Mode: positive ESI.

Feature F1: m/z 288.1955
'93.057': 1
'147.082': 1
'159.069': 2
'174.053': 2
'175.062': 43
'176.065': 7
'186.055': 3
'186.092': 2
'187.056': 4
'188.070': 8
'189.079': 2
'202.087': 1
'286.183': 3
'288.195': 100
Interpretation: The ion is C18H26NO2+. Likely class: Quinolines and derivatives. Observed at 8.6 min.
Peak assignments: 188.070 = C11H10NO2+ (loss of C7H16); 288.195 = C18H26NO2+ (precursor)

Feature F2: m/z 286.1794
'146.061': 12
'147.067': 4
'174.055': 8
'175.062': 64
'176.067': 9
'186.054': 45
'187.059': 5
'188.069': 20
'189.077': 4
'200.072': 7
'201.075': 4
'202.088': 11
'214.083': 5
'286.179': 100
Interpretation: The ion is C18H24NO2+. Likely class: Quinolines and derivatives. Observed at 8.7 min.
Peak assignments: 174.055 = C10H8NO2+ (loss of C8H16); 186.054 = C11H8NO2+ (loss of C7H16); 188.069 = C11H10NO2+ (loss of C7H14); 200.072 = C12H10NO2+ (loss of C6H14); 202.088 = C12H12NO2+ (loss of C6H12); 286.179 = C18H24NO2+ (precursor)

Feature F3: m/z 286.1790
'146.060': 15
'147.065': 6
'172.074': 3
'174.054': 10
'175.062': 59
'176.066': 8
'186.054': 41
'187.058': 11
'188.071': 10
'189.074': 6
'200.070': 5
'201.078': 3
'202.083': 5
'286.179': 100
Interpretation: Likely formula C18H23NO2 ([M+H]+, ion C18H24NO2+). Observed at 8.7 min.
Chance of each structure for C18H23NO2 [M+H]+: 1-hydroxy-2-(non-1-en-1-yl)quinolin-4-one, CCCCCCCC=Cc1cc(=O)c2ccccc2n1O 30%; CCCCCCCC=Cc1[nH]c2ccccc2c(=O)c1O (in silico) 12%; other 58%
Peak assignments: 146.060 = C9H8NO+ (loss of C9H16O); 172.074 = C11H10NO+ (loss of C7H14O); 174.054 = C10H8NO2+ (loss of C8H16); 186.054 = C11H8NO2+ (loss of C7H16); 188.071 = C11H10NO2+ (loss of C7H14); 200.070 = C12H10NO2+ (loss of C6H14); 286.179 = C18H24NO2+ (precursor)

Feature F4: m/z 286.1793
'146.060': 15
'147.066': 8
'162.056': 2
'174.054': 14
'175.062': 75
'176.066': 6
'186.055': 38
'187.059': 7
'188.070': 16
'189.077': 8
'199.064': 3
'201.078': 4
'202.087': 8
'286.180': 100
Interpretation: The ion is C18H24NO2+. Observed at 8.8 min.
Peak assignments: 146.060 = C9H8NO+ (loss of C9H16O); 174.054 = C10H8NO2+ (loss of C8H16); 186.055 = C11H8NO2+ (loss of C7H16); 188.070 = C11H10NO2+ (loss of C7H14); 202.087 = C12H12NO2+ (loss of C6H12); 286.180 = C18H24NO2+ (precursor)

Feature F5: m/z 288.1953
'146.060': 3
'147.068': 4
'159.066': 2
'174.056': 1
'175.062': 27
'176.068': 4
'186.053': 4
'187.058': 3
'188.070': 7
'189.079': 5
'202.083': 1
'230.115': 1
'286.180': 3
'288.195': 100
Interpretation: The ion is C18H26NO2+. Observed at 8.8 min.
Peak assignments: 146.060 = C9H8NO+ (loss of C9H18O); 174.056 = C10H8NO2+ (loss of C8H18); 188.070 = C11H10NO2+ (loss of C7H16); 288.195 = C18H26NO2+ (precursor)

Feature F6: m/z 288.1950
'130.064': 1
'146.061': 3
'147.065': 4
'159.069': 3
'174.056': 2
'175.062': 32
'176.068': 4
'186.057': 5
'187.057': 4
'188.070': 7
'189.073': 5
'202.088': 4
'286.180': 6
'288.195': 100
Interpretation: The ion is C18H26NO2+. Observed at 8.8 min.
Peak assignments: 130.064 = C9H8N+ (loss of C9H18O2); 146.061 = C9H8NO+ (loss of C9H18O); 174.056 = C10H8NO2+ (loss of C8H18); 188.070 = C11H10NO2+ (loss of C7H16); 202.088 = C12H12NO2+ (loss of C6H14); 288.195 = C18H26NO2+ (precursor)

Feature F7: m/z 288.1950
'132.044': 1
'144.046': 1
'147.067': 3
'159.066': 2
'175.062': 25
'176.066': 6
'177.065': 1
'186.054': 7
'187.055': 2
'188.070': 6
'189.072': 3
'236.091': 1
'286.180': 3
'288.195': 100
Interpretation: The ion is C18H26NO2+. Likely class: Quinolines and derivatives. Observed at 8.9 min.
Peak assignments: 132.044 = C8H6NO+ (loss of C10H20O); 144.046 = C9H6NO+ (loss of C9H20O); 188.070 = C11H10NO2+ (loss of C7H16); 288.195 = C18H26NO2+ (precursor)

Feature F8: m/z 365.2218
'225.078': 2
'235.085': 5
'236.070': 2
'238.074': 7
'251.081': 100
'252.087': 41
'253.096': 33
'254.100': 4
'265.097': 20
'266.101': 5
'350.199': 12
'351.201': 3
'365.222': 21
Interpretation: Likely formula C23H28N2O2 ([M+H]+, ion C23H29N2O2+). Likely class: Anthracenes. Observed at 9.1 min.
Chance of each structure for C23H28N2O2 [M+H]+: 1-(methylamino)-4-(octylamino)anthracene-9,10-dione, CCCCCCCCNc1ccc(NC)c2c1C(=O)c1ccccc1C2=O 47%; 1-(2-ethylhexylamino)-4-(methylamino)anthracene-9,10-dione, CCCCC(CC)CNc1ccc(NC)c2c1C(=O)c1ccccc1C2=O 18%; other 35%
Peak assignments: 235.085 = C15H11N2O+ (loss of C8H18O); 251.081 = C15H11N2O2+ (loss of C8H18); 253.096 = C15H13N2O2+ (loss of C8H16); 265.097 = C16H13N2O2+ (loss of C7H16); 365.222 = C23H29N2O2+ (precursor)

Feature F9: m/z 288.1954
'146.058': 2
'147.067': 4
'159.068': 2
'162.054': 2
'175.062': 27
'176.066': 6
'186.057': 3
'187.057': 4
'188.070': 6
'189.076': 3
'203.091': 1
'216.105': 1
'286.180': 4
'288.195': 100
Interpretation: The ion is C18H26NO2+. Observed at 9.2 min.
Peak assignments: 162.054 = C9H8NO2+ (loss of C9H18); 188.070 = C11H10NO2+ (loss of C7H16); 288.195 = C18H26NO2+ (precursor)

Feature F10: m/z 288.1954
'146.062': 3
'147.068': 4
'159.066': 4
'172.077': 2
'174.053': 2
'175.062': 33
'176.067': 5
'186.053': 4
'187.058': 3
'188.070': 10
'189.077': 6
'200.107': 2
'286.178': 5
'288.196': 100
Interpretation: The ion is C18H26NO2+. Observed at 9.3 min.
Peak assignments: 172.077 = C11H10NO+ (loss of C7H16O); 188.070 = C11H10NO2+ (loss of C7H16); 200.107 = C13H14NO+ (loss of C5H12O); 288.196 = C18H26NO2+ (precursor)

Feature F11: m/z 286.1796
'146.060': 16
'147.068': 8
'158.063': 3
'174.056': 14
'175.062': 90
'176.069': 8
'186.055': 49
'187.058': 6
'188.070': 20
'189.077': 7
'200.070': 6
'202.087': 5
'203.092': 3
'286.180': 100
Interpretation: Likely formula C18H23NO2 ([M+H]+, ion C18H24NO2+). Observed at 9.5 min.
Chance of each structure for C18H23NO2 [M+H]+: 1-hydroxy-2-(non-1-en-1-yl)quinolin-4-one, CCCCCCCC=Cc1cc(=O)c2ccccc2n1O 30%; CCCCCCCC=Cc1[nH]c2ccccc2c(=O)c1O (in silico) 12%; other 58%
Peak assignments: 146.060 = C9H8NO+ (loss of C9H16O); 174.056 = C10H8NO2+ (loss of C8H16); 186.055 = C11H8NO2+ (loss of C7H16); 188.070 = C11H10NO2+ (loss of C7H14); 200.070 = C12H10NO2+ (loss of C6H14); 202.087 = C12H12NO2+ (loss of C6H12); 286.180 = C18H24NO2+ (precursor)

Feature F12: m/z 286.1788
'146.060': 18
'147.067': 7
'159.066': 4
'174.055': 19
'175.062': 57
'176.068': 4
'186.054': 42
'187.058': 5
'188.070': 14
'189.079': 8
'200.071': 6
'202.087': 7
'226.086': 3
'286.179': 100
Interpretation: Likely formula C18H23NO2 ([M+H]+, ion C18H24NO2+). Likely class: Quinolines and derivatives. Observed at 9.5 min.
Chance of each structure for C18H23NO2 [M+H]+: 1-hydroxy-2-(non-1-en-1-yl)quinolin-4-one, CCCCCCCC=Cc1cc(=O)c2ccccc2n1O 18%; CCCCCCCC=Cc1[nH]c2ccccc2c(=O)c1O (in silico) 3%; other 79%
Peak assignments: 146.060 = C9H8NO+ (loss of C9H16O); 174.055 = C10H8NO2+ (loss of C8H16); 186.054 = C11H8NO2+ (loss of C7H16); 188.070 = C11H10NO2+ (loss of C7H14); 200.071 = C12H10NO2+ (loss of C6H14); 202.087 = C12H12NO2+ (loss of C6H12)

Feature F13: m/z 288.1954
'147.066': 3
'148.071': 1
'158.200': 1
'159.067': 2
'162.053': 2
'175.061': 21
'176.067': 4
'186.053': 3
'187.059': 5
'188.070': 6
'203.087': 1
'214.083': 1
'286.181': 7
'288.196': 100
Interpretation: The ion is C18H26NO2+. Observed at 9.6 min.
Peak assignments: 188.070 = C11H10NO2+ (loss of C7H16); 288.196 = C18H26NO2+ (precursor)

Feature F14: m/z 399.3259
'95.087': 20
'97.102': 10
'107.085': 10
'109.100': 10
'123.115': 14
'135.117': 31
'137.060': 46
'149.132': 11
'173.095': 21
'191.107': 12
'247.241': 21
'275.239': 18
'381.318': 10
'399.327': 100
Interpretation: The ion is C27H43O2+. Observed at 9.7 min.
Chance of each structure for C27H42O2 [M+H]+: CC(C)CCCC(C)C1CCC2C3CCC4=CC(=O)C(O)=CC4(C)C3CCC12C 9%; Cholest-4-ene-3,6-dione, (8x,9x,14x)-, CC(C)CCCC(C)C1CCC2C3CC(=O)C4=CC(=O)CCC4(C)C3CCC12C 5%; CC(CCCC(C)(C)O)C1CCC2C3CC=C4CC(=O)C=CC4(C)C3CCC12C 4%; CC(C)CCCC(C)C1CCC2C3CCC45OC4C(=O)C=CC5(C)C3CCC12C 4%; CC(C)CCCC(C)C1CCC2C3CCC4=CC(=O)CC(=O)C4(C)C3CCC12C (in silico) 3%; other 75%
Peak assignments: 107.085 = C8H11+; 109.100 = C8H13+; 135.117 = C10H15+; 137.060 = C8H9O2+; 149.132 = C11H17+; 173.095 = C12H13O+; 191.107 = C12H15O2+; 247.241 = C18H31+ (loss of C9H12O2); 381.318 = C27H41O+ (loss of H2O); 399.327 = C27H43O2+ (precursor)

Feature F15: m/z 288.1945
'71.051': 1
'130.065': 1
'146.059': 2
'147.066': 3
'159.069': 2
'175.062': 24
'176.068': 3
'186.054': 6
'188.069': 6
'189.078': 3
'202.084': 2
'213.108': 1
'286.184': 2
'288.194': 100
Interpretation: The ion is C18H26NO2+. Likely class: Quinolines and derivatives. Observed at 9.9 min.
Peak assignments: 130.065 = C9H8N+ (loss of C9H18O2); 146.059 = C9H8NO+ (loss of C9H18O); 188.069 = C11H10NO2+ (loss of C7H16); 288.194 = C18H26NO2+ (precursor)

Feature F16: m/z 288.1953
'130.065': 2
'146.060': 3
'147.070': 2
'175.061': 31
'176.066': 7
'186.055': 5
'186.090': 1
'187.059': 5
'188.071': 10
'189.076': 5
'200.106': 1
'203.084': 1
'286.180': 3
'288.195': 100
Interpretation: The ion is C18H26NO2+. Likely class: Quinolines and derivatives. Observed at 9.9 min.
Peak assignments: 130.065 = C9H8N+ (loss of C9H18O2); 146.060 = C9H8NO+ (loss of C9H18O); 186.090 = C12H12NO+ (loss of C6H14O); 188.071 = C11H10NO2+ (loss of C7H16); 200.106 = C13H14NO+ (loss of C5H12O); 288.195 = C18H26NO2+ (precursor)

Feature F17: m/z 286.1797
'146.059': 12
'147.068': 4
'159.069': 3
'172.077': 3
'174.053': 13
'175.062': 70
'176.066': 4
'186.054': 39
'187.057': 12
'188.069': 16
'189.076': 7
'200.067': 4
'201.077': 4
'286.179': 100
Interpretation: Likely formula C18H23NO2 ([M+H]+, ion C18H24NO2+). Likely class: Quinolines and derivatives. Observed at 10.0 min.
Chance of each structure for C18H23NO2 [M+H]+: 1-hydroxy-2-(non-1-en-1-yl)quinolin-4-one, CCCCCCCC=Cc1cc(=O)c2ccccc2n1O 30%; CCCCCCCC=Cc1[nH]c2ccccc2c(=O)c1O (in silico) 12%; other 58%
Peak assignments: 146.059 = C9H8NO+ (loss of C9H16O); 172.077 = C11H10NO+ (loss of C7H14O); 186.054 = C11H8NO2+ (loss of C7H16); 286.179 = C18H24NO2+ (precursor)

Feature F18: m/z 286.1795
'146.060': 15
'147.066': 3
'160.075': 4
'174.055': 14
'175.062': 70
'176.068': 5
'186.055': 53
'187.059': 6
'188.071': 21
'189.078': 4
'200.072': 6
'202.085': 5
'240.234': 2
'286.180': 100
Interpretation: Likely formula C18H23NO2 ([M+H]+, ion C18H24NO2+). Likely class: Quinolines and derivatives. Observed at 10.1 min.
Chance of each structure for C18H23NO2 [M+H]+: 1-hydroxy-2-(non-1-en-1-yl)quinolin-4-one, CCCCCCCC=Cc1cc(=O)c2ccccc2n1O 30%; CCCCCCCC=Cc1[nH]c2ccccc2c(=O)c1O (in silico) 12%; other 58%
Peak assignments: 146.060 = C9H8NO+ (loss of C9H16O); 160.075 = C10H10NO+ (loss of C8H14O); 174.055 = C10H8NO2+ (loss of C8H16); 186.055 = C11H8NO2+ (loss of C7H16); 188.071 = C11H10NO2+ (loss of C7H14); 200.072 = C12H10NO2+ (loss of C6H14); 202.085 = C12H12NO2+ (loss of C6H12); 286.180 = C18H24NO2+ (precursor)

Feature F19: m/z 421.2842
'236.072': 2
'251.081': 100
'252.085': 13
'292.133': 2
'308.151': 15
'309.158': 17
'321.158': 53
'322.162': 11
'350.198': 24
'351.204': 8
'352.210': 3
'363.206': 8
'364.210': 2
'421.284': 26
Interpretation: Likely formula C27H36N2O2 ([M+H]+, ion C27H37N2O2+). Observed at 10.3 min.
Chance of each structure for C27H36N2O2 [M+H]+: 1-(2-ethylhexylamino)-4-(pentylamino)anthracene-9,10-dione, CCCCCNc1ccc(NCC(CC)CCCC)c2c1C(=O)c1ccccc1C2=O 10%; CCCCCCCCNc1ccc(NCCCCC)c2c1C(=O)c1ccccc1C2=O (in silico) 9%; CCCCC(CC)CNc1ccc(NCCC(C)C)c2c1C(=O)c1ccccc1C2=O 9%; other 72%
Peak assignments: 251.081 = C15H11N2O2+ (loss of C12H26); 309.158 = C19H21N2O2+ (loss of C8H16); 321.158 = C20H21N2O2+ (loss of C7H16); 351.204 = C22H27N2O2+ (loss of C5H10); 363.206 = C23H27N2O2+ (loss of C4H10); 421.284 = C27H37N2O2+ (precursor)

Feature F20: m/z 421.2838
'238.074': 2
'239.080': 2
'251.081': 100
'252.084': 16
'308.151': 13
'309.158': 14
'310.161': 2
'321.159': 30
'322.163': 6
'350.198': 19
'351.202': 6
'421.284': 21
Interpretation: Likely formula C27H36N2O2 ([M+H]+, ion C27H37N2O2+). Observed at 10.3 min.
Chance of each structure for C27H36N2O2 [M+H]+: 1-(2-ethylhexylamino)-4-(pentylamino)anthracene-9,10-dione, CCCCCNc1ccc(NCC(CC)CCCC)c2c1C(=O)c1ccccc1C2=O 10%; CCCCCCCCNc1ccc(NCCCCC)c2c1C(=O)c1ccccc1C2=O (in silico) 9%; CCCCC(CC)CNc1ccc(NCCC(C)C)c2c1C(=O)c1ccccc1C2=O 9%; other 72%
Peak assignments: 251.081 = C15H11N2O2+ (loss of C12H26); 309.158 = C19H21N2O2+ (loss of C8H16); 321.159 = C20H21N2O2+ (loss of C7H16); 421.284 = C27H37N2O2+ (precursor)

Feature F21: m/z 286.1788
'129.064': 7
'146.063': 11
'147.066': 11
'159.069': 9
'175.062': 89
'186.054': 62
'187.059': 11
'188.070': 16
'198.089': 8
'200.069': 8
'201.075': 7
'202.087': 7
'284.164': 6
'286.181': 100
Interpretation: Likely formula C18H23NO2 ([M+H]+, ion C18H24NO2+). Observed at 10.4 min.
Chance of each structure for C18H23NO2 [M+H]+: 1-hydroxy-2-(non-1-en-1-yl)quinolin-4-one, CCCCCCCC=Cc1cc(=O)c2ccccc2n1O 18%; CCCCCCCC=Cc1[nH]c2ccccc2c(=O)c1O (in silico) 9%; other 73%
Peak assignments: 186.054 = C11H8NO2+ (loss of C7H16); 188.070 = C11H10NO2+ (loss of C7H14); 200.069 = C12H10NO2+ (loss of C6H14); 202.087 = C12H12NO2+ (loss of C6H12); 286.181 = C18H24NO2+ (precursor)

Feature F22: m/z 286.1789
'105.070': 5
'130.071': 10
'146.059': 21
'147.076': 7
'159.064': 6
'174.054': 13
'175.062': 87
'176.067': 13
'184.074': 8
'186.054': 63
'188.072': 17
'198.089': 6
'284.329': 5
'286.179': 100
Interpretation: Likely formula C18H23NO2 ([M+H]+, ion C18H24NO2+). Observed at 10.5 min.
Chance of each structure for C18H23NO2 [M+H]+: 1-hydroxy-2-(non-1-en-1-yl)quinolin-4-one, CCCCCCCC=Cc1cc(=O)c2ccccc2n1O 30%; CCCCCCCC=Cc1[nH]c2ccccc2c(=O)c1O (in silico) 12%; other 58%
Peak assignments: 105.070 = C8H9+ (loss of C10H15NO2); 146.059 = C9H8NO+ (loss of C9H16O); 174.054 = C10H8NO2+ (loss of C8H16); 184.074 = C12H10NO+ (loss of C6H14O); 186.054 = C11H8NO2+ (loss of C7H16); 286.179 = C18H24NO2+ (precursor)

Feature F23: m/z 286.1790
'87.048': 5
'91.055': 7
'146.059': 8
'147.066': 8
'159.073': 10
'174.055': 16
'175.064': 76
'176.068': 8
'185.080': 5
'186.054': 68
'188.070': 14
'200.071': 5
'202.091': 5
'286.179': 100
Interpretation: Likely formula C18H23NO2 ([M+H]+, ion C18H24NO2+). Observed at 10.5 min.
Chance of each structure for C18H23NO2 [M+H]+: 1-hydroxy-2-(non-1-en-1-yl)quinolin-4-one, CCCCCCCC=Cc1cc(=O)c2ccccc2n1O 30%; CCCCCCCC=Cc1[nH]c2ccccc2c(=O)c1O (in silico) 12%; other 58%
Peak assignments: 91.055 = C7H7+ (loss of C11H17NO2); 146.059 = C9H8NO+ (loss of C9H16O); 174.055 = C10H8NO2+ (loss of C8H16); 186.054 = C11H8NO2+ (loss of C7H16); 188.070 = C11H10NO2+ (loss of C7H14); 200.071 = C12H10NO2+ (loss of C6H14); 286.179 = C18H24NO2+ (precursor)

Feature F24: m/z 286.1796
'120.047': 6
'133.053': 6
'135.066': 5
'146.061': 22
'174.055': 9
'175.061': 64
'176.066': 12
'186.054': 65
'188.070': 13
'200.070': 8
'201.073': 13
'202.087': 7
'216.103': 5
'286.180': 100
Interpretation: Likely formula C18H23NO2 ([M+H]+, ion C18H24NO2+). Observed at 10.5 min.
Chance of each structure for C18H23NO2 [M+H]+: 1-hydroxy-2-(non-1-en-1-yl)quinolin-4-one, CCCCCCCC=Cc1cc(=O)c2ccccc2n1O 30%; CCCCCCCC=Cc1[nH]c2ccccc2c(=O)c1O (in silico) 12%; other 58%
Peak assignments: 146.061 = C9H8NO+ (loss of C9H16O); 174.055 = C10H8NO2+ (loss of C8H16); 186.054 = C11H8NO2+ (loss of C7H16); 188.070 = C11H10NO2+ (loss of C7H14); 200.070 = C12H10NO2+ (loss of C6H14); 202.087 = C12H12NO2+ (loss of C6H12); 216.103 = C13H14NO2+ (loss of C5H10); 286.180 = C18H24NO2+ (precursor)

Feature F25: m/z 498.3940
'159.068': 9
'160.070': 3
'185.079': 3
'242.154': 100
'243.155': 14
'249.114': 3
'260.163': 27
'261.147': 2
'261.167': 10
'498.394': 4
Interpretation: The ion is C32H52NO3+. Observed at 10.6 min.
Peak assignments: 242.154 = C16H20NO+; 260.163 = C16H22NO2+; 498.394 = C32H52NO3+ (precursor)

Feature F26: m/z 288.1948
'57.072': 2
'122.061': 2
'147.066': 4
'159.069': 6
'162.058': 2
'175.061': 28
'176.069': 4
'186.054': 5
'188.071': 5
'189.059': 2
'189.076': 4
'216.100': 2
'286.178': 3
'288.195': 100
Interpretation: The ion is C18H26NO2+. Observed at 10.6 min.
Peak assignments: 122.061 = C7H8NO+ (loss of C11H18O); 176.069 = C10H10NO2+ (loss of C8H16); 188.071 = C11H10NO2+ (loss of C7H16); 216.100 = C13H14NO2+ (loss of C5H12); 288.195 = C18H26NO2+ (precursor)

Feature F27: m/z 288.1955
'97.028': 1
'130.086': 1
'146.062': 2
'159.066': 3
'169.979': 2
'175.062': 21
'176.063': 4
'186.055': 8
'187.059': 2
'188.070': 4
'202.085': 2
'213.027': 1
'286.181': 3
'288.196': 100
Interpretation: The ion is C18H26NO2+. Observed at 10.6 min.
Peak assignments: 97.028 = C5H5O2+ (loss of C13H21N); 130.086 = C6H12NO2+ (loss of C12H14); 188.070 = C11H10NO2+ (loss of C7H16); 202.085 = C12H12NO2+ (loss of C6H14); 288.196 = C18H26NO2+ (precursor)

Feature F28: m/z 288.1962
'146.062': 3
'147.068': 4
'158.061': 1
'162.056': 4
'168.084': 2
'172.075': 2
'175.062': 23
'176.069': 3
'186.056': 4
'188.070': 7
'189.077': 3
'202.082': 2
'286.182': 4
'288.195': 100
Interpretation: The ion is C18H26NO2+. Observed at 10.7 min.
Peak assignments: 158.061 = C10H8NO+ (loss of C8H18O); 162.056 = C9H8NO2+ (loss of C9H18); 172.075 = C11H10NO+ (loss of C7H16O); 188.070 = C11H10NO2+ (loss of C7H16); 288.195 = C18H26NO2+ (precursor)

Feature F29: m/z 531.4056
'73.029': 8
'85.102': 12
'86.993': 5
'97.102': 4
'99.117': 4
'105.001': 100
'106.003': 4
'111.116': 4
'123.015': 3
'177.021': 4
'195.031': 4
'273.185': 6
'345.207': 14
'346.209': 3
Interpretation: Likely formula C30H58O5S ([M+H]+, ion C30H59O5S+). Observed at 10.7 min.
Chance of each structure for C30H58O5S [M+H]+: Didodecyl 3,3'-sulphinylbispropionate, CCCCCCCCCCCCOC(=O)CC[S+]([O-])CCC(=O)OCCCCCCCCCCCC 44%; CCCCCCCCCCCCOC(=O)CCSCCC(=O)OCCCCCCC(O)CCCCC 4%; CCCCCCCCCCCCOC(=O)CCSCC(O)C(=O)OCCCCCCCCCCCC 3%; CCCCCCCCCCCCOC(=O)CCSCCC(=O)OCCCCCCCCCCCCO (in silico) 3%; other 46%
Peak assignments: 73.029 = C3H5O2+; 85.102 = C6H13+; 105.001 = C3H5O2S+; 111.116 = C8H15+; 177.021 = C6H9O4S+; 195.031 = C6H11O5S+; 273.185 = C18H25O2+; 345.207 = C18H33O4S+ (loss of C12H26O)

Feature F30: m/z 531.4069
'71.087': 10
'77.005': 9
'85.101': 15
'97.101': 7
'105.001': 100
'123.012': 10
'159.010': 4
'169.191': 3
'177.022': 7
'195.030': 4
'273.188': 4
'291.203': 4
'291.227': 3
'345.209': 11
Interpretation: Likely formula C30H58O5S ([M+H]+, ion C30H59O5S+). Observed at 10.7 min.
Chance of each structure for C30H58O5S [M+H]+: Didodecyl 3,3'-sulphinylbispropionate, CCCCCCCCCCCCOC(=O)CC[S+]([O-])CCC(=O)OCCCCCCCCCCCC 44%; CCCCCCCCCCCCOC(=O)CCSCCC(=O)OCCCCCCC(O)CCCCC 4%; CCCCCCCCCCCCOC(=O)CCSCC(O)C(=O)OCCCCCCCCCCCC 3%; CCCCCCCCCCCCOC(=O)CCSCCC(=O)OCCCCCCCCCCCCO (in silico) 3%; other 46%
Peak assignments: 71.087 = C5H11+; 77.005 = C2H5OS+; 85.101 = C6H13+; 97.101 = C7H13+; 105.001 = C3H5O2S+; 123.012 = C3H7O3S+; 159.010 = C6H7O3S+; 177.022 = C6H9O4S+; 273.188 = C15H29O2S+; 345.209 = C18H33O4S+ (loss of C12H26O)

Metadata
Sample origin: Pseudomonas aeruginosa
Mass spectrometer: impact
Sample: strain: PAO1; setting: static 24-well plate, 37 C; time: 72 h; medium: Romling artificial sputum medium; porcine gastric mucin % w/v: 0.5
Title: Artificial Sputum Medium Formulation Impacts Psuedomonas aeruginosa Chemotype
